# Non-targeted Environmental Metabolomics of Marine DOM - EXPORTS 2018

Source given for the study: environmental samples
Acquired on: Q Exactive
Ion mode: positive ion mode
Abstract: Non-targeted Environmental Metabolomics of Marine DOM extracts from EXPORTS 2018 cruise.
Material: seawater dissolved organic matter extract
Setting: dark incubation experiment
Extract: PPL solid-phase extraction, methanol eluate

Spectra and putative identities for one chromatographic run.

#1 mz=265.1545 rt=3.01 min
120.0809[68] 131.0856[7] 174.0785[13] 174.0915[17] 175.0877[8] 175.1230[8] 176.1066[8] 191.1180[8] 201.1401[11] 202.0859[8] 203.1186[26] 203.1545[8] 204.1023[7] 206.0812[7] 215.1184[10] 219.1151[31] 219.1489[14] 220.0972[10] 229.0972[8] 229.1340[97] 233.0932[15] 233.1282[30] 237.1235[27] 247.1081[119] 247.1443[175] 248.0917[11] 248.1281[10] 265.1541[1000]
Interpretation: The ion is C14H21N2O3+. Class: Carboxylic acids and derivatives.
Assigned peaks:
  m/z 120.0809 C8H10N+
  m/z 131.0856 C10H11+
  m/z 174.0915 C11H12NO+ (loss of C3H9NO2)
  m/z 175.0877 C10H11N2O+ (loss of C4H10O2)
  m/z 175.1230 C11H15N2+ (loss of C3H6O3)
  m/z 176.1066 C11H14NO+ (loss of C3H7NO2)
  m/z 191.1180 C11H15N2O+ (loss of C3H6O2)
  m/z 202.0859 C12H12NO2+ (loss of C2H9NO)
  m/z 203.1186 C12H15N2O+ (loss of C2H6O2)
  m/z 203.1545 C13H19N2+ (loss of CH2O3)
  m/z 204.1023 C12H14NO2+ (loss of C2H7NO)
  m/z 206.0812 C11H12NO3+ (loss of C3H9N)
  m/z 215.1184 C13H15N2O+ (loss of CH6O2)
  m/z 219.1489 C13H19N2O+ (loss of CH2O2)
  m/z 220.0972 C12H14NO3+ (loss of C2H7N)
  m/z 229.1340 C14H17N2O+ (loss of 2 H2O)
  m/z 233.1282 C13H17N2O2+ (loss of CH4O)
  m/z 237.1235 C12H17N2O3+ (loss of C2H4)
  m/z 247.1443 C14H19N2O2+ (loss of H2O)
  m/z 248.1281 C14H18NO3+ (loss of NH3)
  m/z 265.1541 C14H21N2O3+ (precursor)

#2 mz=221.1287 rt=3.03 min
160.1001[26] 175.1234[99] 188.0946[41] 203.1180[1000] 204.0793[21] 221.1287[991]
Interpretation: Likely formula C12H16N2O2 ([M+H]+, ion C12H17N2O2+).
Assigned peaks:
  m/z 175.1234 C11H15N2+ (loss of CH2O2)
  m/z 203.1180 C12H15N2O+ (loss of H2O)
  m/z 221.1287 C12H17N2O2+ (precursor)

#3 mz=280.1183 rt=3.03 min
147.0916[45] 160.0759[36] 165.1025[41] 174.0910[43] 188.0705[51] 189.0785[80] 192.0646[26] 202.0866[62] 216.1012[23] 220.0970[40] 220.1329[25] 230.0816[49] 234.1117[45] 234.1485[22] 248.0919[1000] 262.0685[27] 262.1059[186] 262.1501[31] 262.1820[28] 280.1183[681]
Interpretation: The ion is C14H18NO5+.
Assigned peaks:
  m/z 174.0910 C11H12NO+
  m/z 188.0705 C11H10NO2+ (loss of C3H8O3)
  m/z 202.0866 C12H12NO2+ (loss of C2H6O3)
  m/z 220.0970 C12H14NO3+ (loss of C2H4O2)
  m/z 230.0816 C13H12NO3+ (loss of CH6O2)
  m/z 234.1117 C13H16NO3+ (loss of CH2O2)
  m/z 248.0919 C13H14NO4+ (loss of CH4O)
  m/z 280.1183 C14H18NO5+ (precursor)

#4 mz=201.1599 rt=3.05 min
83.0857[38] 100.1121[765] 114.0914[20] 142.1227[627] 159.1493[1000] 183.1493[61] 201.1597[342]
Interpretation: Level 2: N,n'-diacetyl-1,6-diaminohexane | C10H20N2O2 | [M+H]+ | CC(=O)NCCCCCCNC(C)=O Isomers are not excluded. Class: Organic acids and derivatives / Carboxylic acids and derivatives.
Assigned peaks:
  m/z 83.0857 C6H11+
  m/z 100.1121 C6H14N+
  m/z 142.1227 C8H16NO+ from *CCCCCCNC(C)=O
  m/z 159.1493 C8H19N2O+ (loss of C2H2O)
  m/z 183.1493 C10H19N2O+ (loss of H2O)
  m/z 201.1597 C10H21N2O2+ (precursor)

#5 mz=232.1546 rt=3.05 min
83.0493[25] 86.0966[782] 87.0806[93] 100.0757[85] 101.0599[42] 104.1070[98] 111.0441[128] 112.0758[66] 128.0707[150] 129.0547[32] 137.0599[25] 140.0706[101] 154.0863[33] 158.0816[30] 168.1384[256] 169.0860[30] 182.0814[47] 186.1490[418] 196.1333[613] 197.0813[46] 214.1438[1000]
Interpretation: The ion is C11H22NO4+.
Assigned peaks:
  m/z 86.0966 C5H12N+
  m/z 87.0806 C5H11O+
  m/z 100.0757 C5H10NO+
  m/z 101.0599 C5H9O2+
  m/z 104.1070 C5H14NO+
  m/z 111.0441 C6H7O2+
  m/z 112.0758 C6H10NO+
  m/z 128.0707 C6H10NO2+
  m/z 168.1384 C10H18NO+ (loss of CH2O2 + H2O)
  m/z 186.1490 C10H20NO2+ (loss of CH2O2)
  m/z 196.1333 C11H18NO2+ (loss of 2 H2O)
  m/z 214.1438 C11H20NO3+ (loss of H2O)

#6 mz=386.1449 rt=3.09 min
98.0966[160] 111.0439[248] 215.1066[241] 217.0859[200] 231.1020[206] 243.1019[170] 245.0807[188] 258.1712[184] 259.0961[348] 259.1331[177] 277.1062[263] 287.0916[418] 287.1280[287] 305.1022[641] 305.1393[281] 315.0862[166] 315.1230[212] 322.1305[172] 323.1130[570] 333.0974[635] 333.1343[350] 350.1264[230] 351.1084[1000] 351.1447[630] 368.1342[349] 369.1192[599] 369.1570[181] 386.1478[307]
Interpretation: The ion is C17H24NO9+.
Assigned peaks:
  m/z 111.0439 C6H7O2+
  m/z 215.1066 C14H15O2+
  m/z 217.0859 C13H13O3+
  m/z 231.1020 C14H15O3+
  m/z 243.1019 C15H15O3+
  m/z 245.0807 C14H13O4+
  m/z 259.0961 C15H15O4+
  m/z 259.1331 C16H19O3+
  m/z 287.0916 C16H15O5+ (loss of CH9NO4)
  m/z 305.1022 C16H17O6+ (loss of CH7NO3)
  m/z 315.0862 C17H15O6+ (loss of H9NO3)
  m/z 323.1130 C16H19O7+ (loss of CH5NO2)
  m/z 333.0974 C17H17O7+ (loss of 2 H2O + NH3)
  m/z 351.1084 C17H19O8+ (loss of H2O + NH3)
  m/z 368.1342 C17H22NO8+ (loss of H2O)
  m/z 369.1192 C17H21O9+ (loss of NH3)
  m/z 386.1478 C17H24NO9+ (precursor)

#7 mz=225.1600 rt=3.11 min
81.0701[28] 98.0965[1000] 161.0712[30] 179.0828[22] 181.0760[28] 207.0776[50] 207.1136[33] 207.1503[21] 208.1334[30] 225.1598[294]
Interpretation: The ion is C12H21N2O2+.
Assigned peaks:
  m/z 98.0965 C6H12N+
  m/z 225.1598 C12H21N2O2+ (precursor)

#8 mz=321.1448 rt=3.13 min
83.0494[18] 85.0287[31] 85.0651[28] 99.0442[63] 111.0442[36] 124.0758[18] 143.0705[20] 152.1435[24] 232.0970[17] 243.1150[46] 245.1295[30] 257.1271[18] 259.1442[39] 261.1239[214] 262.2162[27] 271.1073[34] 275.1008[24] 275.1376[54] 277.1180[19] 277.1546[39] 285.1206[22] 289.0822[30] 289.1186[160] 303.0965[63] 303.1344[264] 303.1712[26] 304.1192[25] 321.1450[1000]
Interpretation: The ion is C16H21N2O5+.
Assigned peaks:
  m/z 83.0494 C5H7O+
  m/z 85.0287 C4H5O2+
  m/z 85.0651 C5H9O+
  m/z 99.0442 C5H7O2+
  m/z 111.0442 C6H7O2+
  m/z 124.0758 C7H10NO+
  m/z 143.0705 C7H11O3+
  m/z 152.1435 C10H18N+
  m/z 232.0970 C13H14NO3+ (loss of C3H7NO2)
  m/z 245.1295 C14H17N2O2+ (loss of C2H4O3)
  m/z 259.1442 C15H19N2O2+ (loss of CH2O3)
  m/z 261.1239 C14H17N2O3+ (loss of C2H4O2)
  m/z 271.1073 C15H15N2O3+ (loss of CH6O2)
  m/z 277.1180 C14H17N2O4+ (loss of C2H4O)
  m/z 277.1546 C15H21N2O3+ (loss of CO2)
  m/z 289.1186 C15H17N2O4+ (loss of CH4O)
  m/z 303.1344 C16H19N2O4+ (loss of H2O)
  m/z 304.1192 C16H18NO5+ (loss of NH3)
  m/z 321.1450 C16H21N2O5+ (precursor)

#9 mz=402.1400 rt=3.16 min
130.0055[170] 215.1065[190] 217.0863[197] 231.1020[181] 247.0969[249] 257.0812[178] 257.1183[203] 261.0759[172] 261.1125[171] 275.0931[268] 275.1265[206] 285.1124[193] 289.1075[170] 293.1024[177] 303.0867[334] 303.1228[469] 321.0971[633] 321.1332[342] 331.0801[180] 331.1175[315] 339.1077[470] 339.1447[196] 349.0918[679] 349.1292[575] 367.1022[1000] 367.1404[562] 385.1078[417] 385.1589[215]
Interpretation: Likely formula C17H20O10 ([M+NH4]+, ion C17H24NO10+).
Assigned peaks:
  m/z 215.1065 C14H15O2+
  m/z 217.0863 C13H13O3+
  m/z 231.1020 C14H15O3+
  m/z 247.0969 C14H15O4+
  m/z 257.0812 C15H13O4+
  m/z 257.1183 C16H17O3+
  m/z 261.0759 C14H13O5+
  m/z 261.1125 C15H17O4+
  m/z 289.1075 C16H17O5+
  m/z 293.1024 C15H17O6+
  m/z 303.0867 C16H15O6+ (loss of CH9NO4)
  m/z 321.0971 C16H17O7+ (loss of CH7NO3)
  m/z 339.1077 C16H19O8+ (loss of CH5NO2)
  m/z 349.0918 C17H17O8+ (loss of 2 H2O + NH3)
  m/z 367.1022 C17H19O9+ (loss of H2O + NH3)

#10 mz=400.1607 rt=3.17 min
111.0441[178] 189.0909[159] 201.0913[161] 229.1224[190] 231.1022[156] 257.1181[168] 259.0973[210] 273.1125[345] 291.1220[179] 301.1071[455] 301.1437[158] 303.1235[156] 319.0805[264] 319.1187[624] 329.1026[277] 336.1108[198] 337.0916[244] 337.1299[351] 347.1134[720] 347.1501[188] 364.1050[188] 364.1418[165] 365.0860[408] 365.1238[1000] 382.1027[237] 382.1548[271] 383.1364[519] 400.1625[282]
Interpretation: Likely formula C18H22O9 ([M+NH4]+, ion C18H26NO9+).
Assigned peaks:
  m/z 111.0441 C6H7O2+
  m/z 189.0909 C12H13O2+
  m/z 201.0913 C13H13O2+
  m/z 229.1224 C15H17O2+
  m/z 231.1022 C14H15O3+
  m/z 257.1181 C16H17O3+
  m/z 259.0973 C15H15O4+
  m/z 273.1125 C16H17O4+
  m/z 301.1071 C17H17O5+ (loss of CH9NO4)
  m/z 303.1235 C17H19O5+ (loss of CH7NO4)
  m/z 319.0805 C16H15O7+ (loss of C2H11NO2)
  m/z 319.1187 C17H19O6+ (loss of CH7NO3)
  m/z 329.1026 C18H17O6+ (loss of H9NO3)
  m/z 337.0916 C16H17O8+ (loss of C2H9NO)
  m/z 347.1134 C18H19O7+ (loss of 2 H2O + NH3)
  m/z 365.1238 C18H21O8+ (loss of H2O + NH3)
  m/z 400.1625 C18H26NO9+ (precursor)

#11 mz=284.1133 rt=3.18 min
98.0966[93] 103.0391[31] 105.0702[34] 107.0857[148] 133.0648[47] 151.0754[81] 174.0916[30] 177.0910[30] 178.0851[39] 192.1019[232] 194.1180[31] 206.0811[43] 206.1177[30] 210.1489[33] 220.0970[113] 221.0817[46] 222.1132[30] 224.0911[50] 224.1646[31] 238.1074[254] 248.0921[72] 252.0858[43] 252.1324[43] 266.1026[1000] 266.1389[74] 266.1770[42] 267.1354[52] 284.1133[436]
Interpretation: Likely formula C13H17NO6 ([M+H]+, ion C13H18NO6+).
Assigned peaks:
  m/z 98.0966 C6H12N+
  m/z 107.0857 C8H11+
  m/z 133.0648 C9H9O+
  m/z 151.0754 C9H11O2+
  m/z 192.1019 C11H14NO2+ (loss of C2H4O4)
  m/z 206.0811 C11H12NO3+ (loss of C2H6O3)
  m/z 220.0970 C12H14NO3+ (loss of CH2O2 + H2O)
  m/z 221.0817 C12H13O4+ (loss of CH5NO2)
  m/z 224.0911 C11H14NO4+ (loss of C2H4O2)
  m/z 238.1074 C12H16NO4+ (loss of CH2O2)
  m/z 248.0921 C13H14NO4+ (loss of 2 H2O)
  m/z 266.1026 C13H16NO5+ (loss of H2O)
  m/z 284.1133 C13H18NO6+ (precursor)

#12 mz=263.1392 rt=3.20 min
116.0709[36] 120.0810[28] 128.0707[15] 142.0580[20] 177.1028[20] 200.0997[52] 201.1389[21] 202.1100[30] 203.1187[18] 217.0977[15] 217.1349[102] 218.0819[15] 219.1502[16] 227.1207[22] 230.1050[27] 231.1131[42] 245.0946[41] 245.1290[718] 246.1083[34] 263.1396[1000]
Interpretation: The ion is C14H19N2O3+.
Assigned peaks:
  m/z 116.0709 C5H10NO2+
  m/z 231.1131 C13H15N2O2+ (loss of CH4O)
  m/z 245.1290 C14H17N2O2+ (loss of H2O)
  m/z 263.1396 C14H19N2O3+ (precursor)

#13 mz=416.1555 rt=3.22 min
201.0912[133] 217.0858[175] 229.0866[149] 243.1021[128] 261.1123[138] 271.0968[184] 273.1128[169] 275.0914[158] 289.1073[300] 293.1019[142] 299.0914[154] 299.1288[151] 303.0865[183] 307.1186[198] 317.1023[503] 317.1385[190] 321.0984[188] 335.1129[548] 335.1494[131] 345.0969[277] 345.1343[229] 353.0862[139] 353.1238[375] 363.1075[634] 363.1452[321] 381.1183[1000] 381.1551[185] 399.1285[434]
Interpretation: The ion is C18H26NO10+.
Assigned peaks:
  m/z 201.0912 C13H13O2+
  m/z 217.0858 C13H13O3+
  m/z 243.1021 C15H15O3+
  m/z 261.1123 C15H17O4+
  m/z 271.0968 C16H15O4+
  m/z 273.1128 C16H17O4+
  m/z 275.0914 C15H15O5+
  m/z 289.1073 C16H17O5+
  m/z 293.1019 C15H17O6+
  m/z 299.0914 C17H15O5+
  m/z 303.0865 C16H15O6+
  m/z 307.1186 C16H19O6+
  m/z 317.1023 C17H17O6+ (loss of CH9NO4)
  m/z 335.1129 C17H19O7+ (loss of CH7NO3)
  m/z 345.0969 C18H17O7+ (loss of H9NO3)
  m/z 353.0862 C16H17O9+ (loss of C2H9NO)
  m/z 353.1238 C17H21O8+ (loss of CH5NO2)
  m/z 363.1075 C18H19O8+ (loss of 2 H2O + NH3)
  m/z 381.1183 C18H21O9+ (loss of H2O + NH3)
  m/z 399.1285 C18H23O10+ (loss of NH3)

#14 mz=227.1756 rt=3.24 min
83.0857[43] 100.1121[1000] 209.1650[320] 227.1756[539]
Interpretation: The ion is C12H23N2O2+.
Assigned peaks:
  m/z 83.0857 C6H11+
  m/z 100.1121 C6H14N+
  m/z 209.1650 C12H21N2O+ (loss of H2O)
  m/z 227.1756 C12H23N2O2+ (precursor)

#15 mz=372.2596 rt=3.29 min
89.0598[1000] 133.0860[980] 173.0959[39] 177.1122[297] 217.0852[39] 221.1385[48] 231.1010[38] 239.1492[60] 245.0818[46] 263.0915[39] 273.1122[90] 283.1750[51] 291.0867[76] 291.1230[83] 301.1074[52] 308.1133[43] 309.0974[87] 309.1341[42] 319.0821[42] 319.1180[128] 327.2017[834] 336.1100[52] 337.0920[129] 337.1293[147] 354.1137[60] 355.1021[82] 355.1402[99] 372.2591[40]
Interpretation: Likely formula C16H34O8 ([M+NH4]+, ion C16H38NO8+). Class: Organooxygen compounds.
Assigned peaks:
  m/z 89.0598 C4H9O2+
  m/z 133.0860 C6H13O3+
  m/z 177.1122 C8H17O4+
  m/z 239.1492 C10H23O6+
  m/z 283.1750 C12H27O7+ (loss of C4H11NO)
  m/z 327.2017 C14H31O8+ (loss of C2H7N)
  m/z 372.2591 C16H38NO8+ (precursor)
Ranked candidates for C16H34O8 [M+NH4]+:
  CCOCCOCCOCCOCCOCCOCCOCCO 0.20
  other 0.80

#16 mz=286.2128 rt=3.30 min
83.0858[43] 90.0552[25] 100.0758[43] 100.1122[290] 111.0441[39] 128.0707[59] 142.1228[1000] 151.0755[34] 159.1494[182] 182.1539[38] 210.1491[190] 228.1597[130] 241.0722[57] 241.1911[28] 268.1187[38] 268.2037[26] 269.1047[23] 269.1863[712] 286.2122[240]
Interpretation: Likely formula C14H27N3O3 ([M+H]+, ion C14H28N3O3+).
Assigned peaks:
  m/z 83.0858 C6H11+
  m/z 100.0758 C5H10NO+
  m/z 100.1122 C6H14N+
  m/z 128.0707 C6H10NO2+
  m/z 142.1228 C8H16NO+
  m/z 159.1494 C8H19N2O+
  m/z 210.1491 C12H20NO2+ (loss of C2H8N2O)
  m/z 228.1597 C12H22NO3+ (loss of C2H6N2)
  m/z 269.1863 C14H25N2O3+ (loss of NH3)
  m/z 286.2122 C14H28N3O3+ (precursor)
Ranked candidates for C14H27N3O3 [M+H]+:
  CC(=O)NCCCCCCNC(=O)CCCCC(N)=O (in silico) 0.19
  other 0.81

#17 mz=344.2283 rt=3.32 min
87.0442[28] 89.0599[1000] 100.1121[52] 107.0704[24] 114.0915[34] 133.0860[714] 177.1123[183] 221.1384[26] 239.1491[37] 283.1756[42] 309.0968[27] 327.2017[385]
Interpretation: C14H30O8, seen as [M+NH4]+; assigned to heptaethylene glycol, OCCOCCOCCOCCOCCOCCOCCO. Class: Organooxygen compounds.
Assigned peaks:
  m/z 89.0599 C4H9O2+ from *CCOCCO
  m/z 133.0860 C6H13O3+ from *CCOCCOCCO
  m/z 177.1123 C8H17O4+ from *CCOCCOCCOCCO
  m/z 283.1756 C12H27O7+ from *OCCOCCOCCOCCOCCOCCO
  m/z 327.2017 C14H31O8+ (loss of NH3)
Ranked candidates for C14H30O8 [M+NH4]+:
  heptaethylene glycol, OCCOCCOCCOCCOCCOCCOCCO 0.95
  other 0.05

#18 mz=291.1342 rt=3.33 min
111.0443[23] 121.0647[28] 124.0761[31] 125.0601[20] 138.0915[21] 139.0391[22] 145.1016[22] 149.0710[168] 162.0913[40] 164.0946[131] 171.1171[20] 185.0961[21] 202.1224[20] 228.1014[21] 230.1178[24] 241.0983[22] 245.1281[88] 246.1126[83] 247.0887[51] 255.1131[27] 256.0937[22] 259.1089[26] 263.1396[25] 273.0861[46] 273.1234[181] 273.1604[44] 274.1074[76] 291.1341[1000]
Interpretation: The ion is C15H19N2O4+.
Assigned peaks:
  m/z 111.0443 C6H7O2+
  m/z 121.0647 C8H9O+
  m/z 124.0761 C7H10NO+
  m/z 125.0601 C7H9O2+
  m/z 138.0915 C8H12NO+
  m/z 139.0391 C7H7O3+
  m/z 145.1016 C11H13+
  m/z 149.0710 C8H9N2O+
  m/z 162.0913 C10H12NO+
  m/z 164.0946 C9H12N2O+•
  m/z 171.1171 C13H15+
  m/z 185.0961 C13H13O+
  m/z 202.1224 C13H16NO+ (loss of C2H3NO3)
  m/z 228.1014 C14H14NO2+ (loss of CH5NO2)
  m/z 230.1178 C14H16NO2+ (loss of CH3NO2)
  m/z 241.0983 C14H13N2O2+ (loss of CH6O2)
  m/z 245.1281 C14H17N2O2+ (loss of CH2O2)
  m/z 246.1126 C14H16NO3+ (loss of CH3NO)
  m/z 255.1131 C15H15N2O2+ (loss of 2 H2O)
  m/z 259.1089 C14H15N2O3+ (loss of CH4O)
  m/z 263.1396 C14H19N2O3+ (loss of CO)
  m/z 273.1234 C15H17N2O3+ (loss of H2O)
  m/z 274.1074 C15H16NO4+ (loss of NH3)
  m/z 291.1341 C15H19N2O4+ (precursor)

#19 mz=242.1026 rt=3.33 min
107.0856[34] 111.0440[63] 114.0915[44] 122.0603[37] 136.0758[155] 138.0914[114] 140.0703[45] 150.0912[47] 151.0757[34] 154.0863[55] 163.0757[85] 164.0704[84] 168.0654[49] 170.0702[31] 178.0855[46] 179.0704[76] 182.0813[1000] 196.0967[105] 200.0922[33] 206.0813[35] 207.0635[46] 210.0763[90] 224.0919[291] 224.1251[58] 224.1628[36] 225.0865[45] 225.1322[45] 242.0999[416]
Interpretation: Likely formula C11H15NO5 ([M+H]+, ion C11H16NO5+).
Assigned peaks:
  m/z 111.0440 C6H7O2+
  m/z 114.0915 C6H12NO+
  m/z 136.0758 C8H10NO+
  m/z 138.0914 C8H12NO+
  m/z 140.0703 C7H10NO2+
  m/z 150.0912 C9H12NO+ (loss of C2H4O4)
  m/z 154.0863 C8H12NO2+ (loss of C3H4O3)
  m/z 163.0757 C10H11O2+ (loss of CH5NO3)
  m/z 164.0704 C9H10NO2+ (loss of C2H6O3)
  m/z 168.0654 C8H10NO3+ (loss of C3H6O2)
  m/z 178.0855 C10H12NO2+ (loss of CH2O2 + H2O)
  m/z 179.0704 C10H11O3+ (loss of CH5NO2)
  m/z 182.0813 C9H12NO3+ (loss of C2H4O2)
  m/z 196.0967 C10H14NO3+ (loss of CH2O2)
  m/z 210.0763 C10H12NO4+ (loss of CH4O)
  m/z 224.0919 C11H14NO4+ (loss of H2O)
  m/z 242.0999 C11H16NO5+ (precursor)

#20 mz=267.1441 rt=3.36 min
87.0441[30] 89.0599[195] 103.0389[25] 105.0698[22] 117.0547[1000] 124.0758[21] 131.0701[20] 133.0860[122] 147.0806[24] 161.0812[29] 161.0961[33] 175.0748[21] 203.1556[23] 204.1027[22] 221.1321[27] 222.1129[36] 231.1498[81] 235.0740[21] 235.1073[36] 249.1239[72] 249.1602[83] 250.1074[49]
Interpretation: Likely formula C11H22O7 ([M+H]+, ion C11H23O7+). Class: Carboxylic acids and derivatives.
Assigned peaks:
  m/z 89.0599 C4H9O2+
  m/z 117.0547 C5H9O3+
  m/z 133.0860 C6H13O3+

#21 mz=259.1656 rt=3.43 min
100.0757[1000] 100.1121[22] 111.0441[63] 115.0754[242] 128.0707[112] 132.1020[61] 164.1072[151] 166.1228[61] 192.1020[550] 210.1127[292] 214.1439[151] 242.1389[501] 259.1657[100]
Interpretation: Likely formula C12H22N2O4 ([M+H]+, ion C12H23N2O4+).
Assigned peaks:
  m/z 100.0757 C5H10NO+
  m/z 111.0441 C6H7O2+
  m/z 115.0754 C6H11O2+
  m/z 128.0707 C6H10NO2+
  m/z 132.1020 C6H14NO2+
  m/z 164.1072 C10H14NO+ (loss of C2H9NO3)
  m/z 166.1228 C10H16NO+ (loss of C2H7NO3)
  m/z 192.1020 C11H14NO2+ (loss of CH9NO2)
  m/z 210.1127 C11H16NO3+ (loss of CH7NO)
  m/z 214.1439 C11H20NO3+ (loss of CH3NO)
  m/z 242.1389 C12H20NO4+ (loss of NH3)
  m/z 259.1657 C12H23N2O4+ (precursor)

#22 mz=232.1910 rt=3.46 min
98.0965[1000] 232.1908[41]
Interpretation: The ion is C12H26NO3+.
Assigned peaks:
  m/z 98.0965 C6H12N+
  m/z 232.1908 C12H26NO3+ (precursor)
